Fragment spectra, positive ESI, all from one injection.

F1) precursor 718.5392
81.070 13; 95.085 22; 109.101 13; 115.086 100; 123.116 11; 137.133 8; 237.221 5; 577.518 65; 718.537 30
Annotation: PE 34:1, C39H76NO8P, [M+H]+; phosphatidylethanolamine by its class-specific fragments. Observed at 23.7 min.
Peak assignments: 718.537 = C39H77NO8P+ precursor | 577.518 = C37H69O4+ | 237.221 = C16H29O+ | 137.133 = C10H17+ | 123.116 = C9H15+ | 109.101 = C8H13+ | 95.085 = C7H11+ | 81.070 = C6H9+

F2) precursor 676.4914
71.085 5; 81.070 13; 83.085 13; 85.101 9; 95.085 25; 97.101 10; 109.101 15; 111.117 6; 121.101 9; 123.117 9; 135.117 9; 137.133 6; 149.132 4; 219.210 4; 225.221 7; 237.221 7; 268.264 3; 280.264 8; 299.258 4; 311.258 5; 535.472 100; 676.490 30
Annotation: Fragments are those of a phosphatidylethanolamine. Mass fits PE 31:1, C36H70NO8P, as [M+H]+. Only the total of carbons and double bonds is known. Observed at 23.7 min.
Peak assignments: 676.490 = C36H71NO8P+ precursor | 535.472 = C34H63O4+ | 311.258 = C19H35O3+ | 299.258 = C18H35O3+ | 280.264 = C18H34NO+ | 237.221 = C16H29O+ | 225.221 = C15H29O+ | 149.132 = C11H17+ | 137.133 = C10H17+ | 135.117 = C10H15+ | 123.117 = C9H15+ | 121.101 = C9H13+ | 111.117 = C8H15+ | 109.101 = C8H13+ | 97.101 = C7H13+ | 95.085 = C7H11+ | 85.101 = C6H13+ | 83.085 = C6H11+ | 81.070 = C6H9+ | 71.085 = C5H11+

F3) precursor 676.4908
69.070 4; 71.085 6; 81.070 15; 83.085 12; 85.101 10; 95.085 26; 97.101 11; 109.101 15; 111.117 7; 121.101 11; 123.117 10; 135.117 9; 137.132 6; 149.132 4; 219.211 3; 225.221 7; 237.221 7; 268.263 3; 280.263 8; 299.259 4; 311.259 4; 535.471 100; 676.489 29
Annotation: Lipid: PE 31:1 (C36H70NO8P, [M+H]+). Observed at 23.7 min.
Peak assignments: 676.489 = C36H71NO8P+ precursor | 535.471 = C34H63O4+ | 280.263 = C18H34NO+ | 237.221 = C16H29O+ | 225.221 = C15H29O+ | 149.132 = C11H17+ | 137.132 = C10H17+ | 135.117 = C10H15+ | 123.117 = C9H15+ | 121.101 = C9H13+ | 111.117 = C8H15+ | 109.101 = C8H13+ | 97.101 = C7H13+ | 95.085 = C7H11+ | 85.101 = C6H13+ | 83.085 = C6H11+ | 81.070 = C6H9+ | 71.085 = C5H11+ | 69.070 = C5H9+

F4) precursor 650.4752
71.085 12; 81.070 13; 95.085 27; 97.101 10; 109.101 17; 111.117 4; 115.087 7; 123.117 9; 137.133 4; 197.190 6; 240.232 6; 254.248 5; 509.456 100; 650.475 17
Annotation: PE 29:0, C34H68NO8P, [M+H]+; phosphatidylethanolamine by its class-specific fragments. Observed at 23.8 min.
Peak assignments: 650.475 = C34H69NO8P+ precursor | 509.456 = C32H61O4+ | 254.248 = C16H32NO+ | 240.232 = C15H30NO+ | 197.190 = C13H25O+ | 137.133 = C10H17+ | 123.117 = C9H15+ | 111.117 = C8H15+ | 109.101 = C8H13+ | 97.101 = C7H13+ | 95.085 = C7H11+ | 81.070 = C6H9+ | 71.085 = C5H11+

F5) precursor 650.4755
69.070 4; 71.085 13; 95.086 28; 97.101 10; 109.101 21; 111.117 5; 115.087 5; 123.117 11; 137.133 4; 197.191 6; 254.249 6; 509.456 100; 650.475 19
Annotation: Level 3: PE 29:0 | C34H68NO8P | [M+H]+. Observed at 23.8 min.
Peak assignments: 650.475 = C34H69NO8P+ precursor | 509.456 = C32H61O4+ | 254.249 = C16H32NO+ | 197.191 = C13H25O+ | 123.117 = C9H15+ | 111.117 = C8H15+ | 109.101 = C8H13+ | 97.101 = C7H13+ | 95.086 = C7H11+ | 71.085 = C5H11+

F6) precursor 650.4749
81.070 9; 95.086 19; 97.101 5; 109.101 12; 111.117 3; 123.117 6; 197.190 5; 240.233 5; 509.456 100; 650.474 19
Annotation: Lipid: PE 29:0 (C34H68NO8P, [M+H]+). Sum composition; the individual chains are not resolved. Observed at 23.8 min.
Peak assignments: 650.474 = C34H69NO8P+ precursor | 509.456 = C32H61O4+ | 240.233 = C15H30NO+ | 197.190 = C13H25O+ | 123.117 = C9H15+ | 109.101 = C8H13+ | 97.101 = C7H13+ | 95.086 = C7H11+ | 81.070 = C6H9+

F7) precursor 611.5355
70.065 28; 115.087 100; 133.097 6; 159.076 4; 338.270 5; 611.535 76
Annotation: C36H71N2O5+; most likely C36H70N2O5 as [M+H]+. No structure assigned. Likely class: Carboxylic acids and derivatives. Observed at 23.9 min.
Possible structures for C36H70N2O5 [M+H]+ (probability): 0.09 CCCCCCCCCCCCCCCC(=O)OC(CCCCCCC)CCCCCCC(=O)NC(CCCN)C(=O)O | 0.06 CCCCCCCCCCCCCCCC(=O)OC(CCCCCCCCCCCC)CC(=O)NC(CCCN)C(=O)O (in silico) | 0.85 something else
Peak assignments: 611.535 = C36H71N2O5+ precursor | 338.270 = C20H36NO3+ | 133.097 = C5H13N2O2+ | 115.087 = C5H11N2O+ | 70.065 = C4H8N+

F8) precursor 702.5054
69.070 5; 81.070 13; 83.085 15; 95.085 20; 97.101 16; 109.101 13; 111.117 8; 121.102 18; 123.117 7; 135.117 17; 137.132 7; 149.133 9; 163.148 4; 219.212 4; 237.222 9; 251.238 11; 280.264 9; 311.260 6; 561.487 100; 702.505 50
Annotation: phosphatidylethanolamine; PE 33:2; C38H72NO8P; [M+H]+. Observed at 23.9 min.
Peak assignments: 702.505 = C38H73NO8P+ precursor | 561.487 = C36H65O4+ | 280.264 = C18H34NO+ | 251.238 = C17H31O+ | 237.222 = C16H29O+ | 149.133 = C11H17+ | 137.132 = C10H17+ | 135.117 = C10H15+ | 123.117 = C9H15+ | 121.102 = C9H13+ | 111.117 = C8H15+ | 109.101 = C8H13+ | 97.101 = C7H13+ | 95.085 = C7H11+ | 83.085 = C6H11+ | 81.070 = C6H9+ | 69.070 = C5H9+

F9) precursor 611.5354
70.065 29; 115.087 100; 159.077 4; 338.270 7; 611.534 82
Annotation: C36H71N2O5+; most likely C36H70N2O5 as [M+H]+. No structure assigned. Likely class: Carboxylic acids and derivatives. Observed at 23.9 min.
Possible structures for C36H70N2O5 [M+H]+ (probability): 0.09 CCCCCCCCCCCCCCCC(=O)OC(CCCCCCC)CCCCCCC(=O)NC(CCCN)C(=O)O | 0.06 CCCCCCCCCCCCCCCC(=O)OC(CCCCCCCCCCCC)CC(=O)NC(CCCN)C(=O)O (in silico) | 0.85 something else
Peak assignments: 611.534 = C36H71N2O5+ precursor | 338.270 = C20H36NO3+ | 159.077 = C6H11N2O3+ | 115.087 = C5H11N2O+ | 70.065 = C4H8N+

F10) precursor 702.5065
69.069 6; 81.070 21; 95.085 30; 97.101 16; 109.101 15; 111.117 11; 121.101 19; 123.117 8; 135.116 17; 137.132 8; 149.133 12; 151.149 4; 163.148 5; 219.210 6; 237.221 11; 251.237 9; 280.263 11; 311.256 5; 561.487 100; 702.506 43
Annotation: phosphatidylethanolamine; PE 33:2; C38H72NO8P; [M+H]+. Observed at 23.9 min.
Peak assignments: 702.506 = C38H73NO8P+ precursor | 561.487 = C36H65O4+ | 311.256 = C19H35O3+ | 280.263 = C18H34NO+ | 251.237 = C17H31O+ | 237.221 = C16H29O+ | 219.210 = C16H27+ | 163.148 = C12H19+ | 149.133 = C11H17+ | 137.132 = C10H17+ | 135.116 = C10H15+ | 123.117 = C9H15+ | 121.101 = C9H13+ | 111.117 = C8H15+ | 109.101 = C8H13+ | 97.101 = C7H13+ | 95.085 = C7H11+ | 81.070 = C6H9+ | 69.069 = C5H9+

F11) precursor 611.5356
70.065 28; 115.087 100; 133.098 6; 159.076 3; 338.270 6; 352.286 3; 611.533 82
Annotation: C36H71N2O5+; most likely C36H70N2O5 as [M+H]+. No structure assigned. Likely class: Carboxylic acids and derivatives. Observed at 23.9 min.
Possible structures for C36H70N2O5 [M+H]+ (probability): 0.09 CCCCCCCCCCCCCCCC(=O)OC(CCCCCCC)CCCCCCC(=O)NC(CCCN)C(=O)O | 0.06 CCCCCCCCCCCCCCCC(=O)OC(CCCCCCCCCCCC)CC(=O)NC(CCCN)C(=O)O (in silico) | 0.85 something else
Peak assignments: 611.533 = C36H71N2O5+ precursor | 338.270 = C20H36NO3+ | 133.098 = C5H13N2O2+ | 115.087 = C5H11N2O+ | 70.065 = C4H8N+

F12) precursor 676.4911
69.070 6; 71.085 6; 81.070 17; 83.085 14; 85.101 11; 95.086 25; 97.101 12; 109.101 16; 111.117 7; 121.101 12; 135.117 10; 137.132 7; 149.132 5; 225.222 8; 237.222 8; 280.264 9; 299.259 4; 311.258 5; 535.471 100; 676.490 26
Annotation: PE 31:1, C36H70NO8P, [M+H]+; phosphatidylethanolamine by its class-specific fragments. Sum composition; the individual chains are not resolved. Observed at 23.9 min.
Peak assignments: 676.490 = C36H71NO8P+ precursor | 535.471 = C34H63O4+ | 311.258 = C19H35O3+ | 299.259 = C18H35O3+ | 280.264 = C18H34NO+ | 237.222 = C16H29O+ | 225.222 = C15H29O+ | 149.132 = C11H17+ | 137.132 = C10H17+ | 135.117 = C10H15+ | 121.101 = C9H13+ | 111.117 = C8H15+ | 109.101 = C8H13+ | 97.101 = C7H13+ | 95.086 = C7H11+ | 85.101 = C6H13+ | 83.085 = C6H11+ | 81.070 = C6H9+ | 71.085 = C5H11+ | 69.070 = C5H9+

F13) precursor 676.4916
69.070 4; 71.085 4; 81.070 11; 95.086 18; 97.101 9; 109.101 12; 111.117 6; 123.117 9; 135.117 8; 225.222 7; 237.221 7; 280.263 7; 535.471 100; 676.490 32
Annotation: Fragments are those of a phosphatidylethanolamine. Mass fits PE 31:1, C36H70NO8P, as [M+H]+. Observed at 24.0 min.
Peak assignments: 676.490 = C36H71NO8P+ precursor | 535.471 = C34H63O4+ | 280.263 = C18H34NO+ | 237.221 = C16H29O+ | 225.222 = C15H29O+ | 135.117 = C10H15+ | 123.117 = C9H15+ | 111.117 = C8H15+ | 109.101 = C8H13+ | 97.101 = C7H13+ | 95.086 = C7H11+ | 81.070 = C6H9+ | 71.085 = C5H11+ | 69.070 = C5H9+

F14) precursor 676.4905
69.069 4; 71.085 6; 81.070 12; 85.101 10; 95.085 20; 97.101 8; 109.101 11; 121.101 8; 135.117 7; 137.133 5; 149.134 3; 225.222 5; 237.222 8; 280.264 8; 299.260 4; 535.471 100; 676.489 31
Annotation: [M+H]+ of PE 31:1, C36H70NO8P (rule-based lipid annotation). Observed at 24.0 min.
Peak assignments: 676.489 = C36H71NO8P+ precursor | 535.471 = C34H63O4+ | 280.264 = C18H34NO+ | 237.222 = C16H29O+ | 225.222 = C15H29O+ | 137.133 = C10H17+ | 135.117 = C10H15+ | 121.101 = C9H13+ | 109.101 = C8H13+ | 97.101 = C7H13+ | 95.085 = C7H11+ | 85.101 = C6H13+ | 81.070 = C6H9+ | 71.085 = C5H11+ | 69.069 = C5H9+

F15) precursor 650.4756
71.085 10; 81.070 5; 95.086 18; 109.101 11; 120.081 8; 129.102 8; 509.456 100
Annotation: phosphatidylethanolamine; PE 29:0; C34H68NO8P; [M+H]+. Observed at 24.0 min.
Peak assignments: 509.456 = C32H61O4+ | 120.081 = C8H10N+ | 109.101 = C8H13+ | 95.086 = C7H11+ | 81.070 = C6H9+ | 71.085 = C5H11+

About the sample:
Source: Vibrio
MS platform: impact II
Sample: extract: Lyophilized; strain: MCA25; medium: agar
Project: Bacterial Isolates from Scleractinia Coral
Accession: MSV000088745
